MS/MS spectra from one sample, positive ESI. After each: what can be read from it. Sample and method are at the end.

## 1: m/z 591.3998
strong (>30%): 152.1427 [C10H18N+] 591.3975 [C33H55N2O7+ precursor]
medium (5-30%): 170.1528 [C10H20NO+] 196.1686 [C12H22NO+] 214.1789 [C12H24NO2+] 523.3506 [C32H47N2O4+ loss of CH8O3] 541.3630 [C32H49N2O5+ loss of CH6O2] 555.3767 [C33H51N2O5+ loss of 2 H2O] 559.3714 [C32H51N2O6+ loss of CH4O] 573.3903
weak (<5%): 76.0005 109.0640 150.1270 [C10H16N+] 155.0698 184.0718 189.0907 194.1530 243.0995 440.9081 463.2302 494.2346 559.2097
-> Best ion formula, uncertain: C33H55N2O7+. RT = 6.5 min

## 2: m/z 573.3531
strong (>30%): 573.3508 [C32H49N2O7+ precursor]
medium (5-30%): 555.3405 [C32H47N2O6+ loss of H2O]
weak (<5%): 196.1328 [C11H18NO2+] 475.3611 537.3288 [C32H45N2O5+ loss of 2 H2O] 556.3450
-> Composition C32H49N2O7+; not identified further. RT = 6.0 min

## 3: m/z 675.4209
strong (>30%): 156.1013 [C8H14NO2+] 675.4192 [C37H59N2O9+ precursor]
medium (5-30%): 112.1114 [C7H14N+] 121.0643 [C8H9O+] 244.1536 [C12H22NO4+] 266.1747 [C15H24NO3+] 555.3619 [C29H51N2O8+] 639.3964 [C37H55N2O7+ loss of 2 H2O] 657.4095 [C37H57N2O8+ loss of H2O]
weak (<5%): 157.1047 184.1329 256.1536 284.1848 302.1957 412.2678 466.2917 484.3068 519.3425 537.3532 556.3673 595.4090 596.4176 640.4026 658.4136
-> C37H59N2O9+ fits the precursor and fragments; [M+H]+ of C37H58N2O9. Structure not assigned. RT = 6.2 min

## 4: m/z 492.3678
strong (>30%): 142.1220 [C8H16NO+] 492.3636 [C29H50NO5+ precursor]
medium (5-30%): 268.2261 [C16H30NO2+] 460.1549
weak (<5%): 95.0848 96.0805 121.1009 137.0594 156.1012 159.1154 175.1111 210.1474 277.1781 295.1895 346.0974 351.2168 474.2166 474.3571 [C29H48NO4+ loss of H2O]
-> Composition C29H50NO5+; not identified further. RT = 6.6 min

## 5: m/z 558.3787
strong (>30%): 558.3772 [C33H52NO6+ precursor]
medium (5-30%): 148.1116 [C10H14N+] 150.1272 [C10H16N+]
weak (<5%): 146.0958 149.1151 151.1310 166.1220 248.2377 276.1948 430.2946 540.3679 [C33H50NO5+ loss of H2O] 541.3632
-> Best ion formula, uncertain: C33H52NO6+. This ion alone may not settle the call. RT = 6.4 min

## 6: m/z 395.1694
strong (>30%): 395.1667 [C20H27O8+ precursor]
medium (5-30%): 151.0747 [C9H11O2+] 215.1058 [C14H15O2+] 229.1211 [C15H17O2+] 243.1373 [C16H19O2+] 271.1328 275.1273 [C16H19O4+] 299.1259 [C18H19O4+ loss of C2H8O4] 303.1237 307.1128 317.1370 [C18H21O5+ loss of C2H6O3] 331.1543 335.1492 345.1306 349.1667 351.1394 363.1028 363.1400 363.2639 377.1556
weak (<5%): 165.0898 [C10H13O2+] 177.0905 [C11H13O2+] 285.1472 [C18H21O3+] 303.1584 [C18H23O4+ loss of C2H4O4] 313.1424 [C19H21O4+ loss of CH6O4] 335.1134 359.1478 [C20H23O6+ loss of 2 H2O] 377.1179
-> Composition C20H27O8+; not identified further. RT = 5.7 min

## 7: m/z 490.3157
strong (>30%): 110.0958 [C7H12N+] 472.3011 490.3130 [C28H44NO6+ precursor]
medium (5-30%): 416.3141 [C26H42NO3+ loss of C2H2O3]
weak (<5%): 64.0210 69.9055 71.0485 112.1115 113.0222 115.0385 121.8592 124.0748 133.1002 135.0794 140.1064 145.1326 147.1164 151.0747 161.0954 187.0962 218.0834 229.1425 366.1746 398.6767 454.2920 458.1649 462.3187 [C27H44NO5+ loss of CO] 473.3004
-> Composition C28H44NO6+; not identified further. RT = 6.1 min.
Possible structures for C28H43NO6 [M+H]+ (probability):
  Borrelidin, CC1CC(C)CC(C)C(O)C(C#N)=CC=CCC(C2CCCC2C(=O)O)OC(=O)CC(O)C(C)C1: 0.14
  other: 0.86

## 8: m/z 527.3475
strong (>30%): 527.3464 [C31H47N2O5+ precursor]
medium (5-30%): 318.2415 [C20H32NO2+] 450.2979 [C29H40NO3+ loss of C2H7NO2] 509.3349 [C31H45N2O4+ loss of H2O]
weak (<5%): 96.0804 [C6H10N+] 105.0694 [C8H9+] 133.0646 [C9H9O+] 133.1006 [C10H13+] 150.0910 [C9H12NO+] 150.1275 [C10H16N+] 168.1016 [C9H14NO2+] 178.1219 [C11H16NO+] 182.1531 [C11H20NO+] 192.1019 [C11H14NO2+] 196.1324 [C11H18NO2+] 232.1692 [C15H22NO+] 250.1794 [C15H24NO2+] 284.1751 300.2312 [C20H30NO+] 301.2354 319.2447 400.2830 [C25H38NO3+] 432.2899 451.2995 468.3092 [C29H42NO4+ loss of C2H5NO] 469.3099 491.3254 [C31H43N2O3+ loss of 2 H2O] 510.3393
-> Composition C31H47N2O5+; not identified further. RT = 6.1 min

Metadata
Source given for the study: environmental samples
Mass spectrometer: LTQ Orbitrap Elite
Sample metadata: extract: PPL solid-phase extraction; setting: surf zone; latitude and longitude as deposited: 32.87 N, 117.26 W; method: LC-MS/MS positive mode, LTQ Orbitrap Elite; material: seawater or river water
Data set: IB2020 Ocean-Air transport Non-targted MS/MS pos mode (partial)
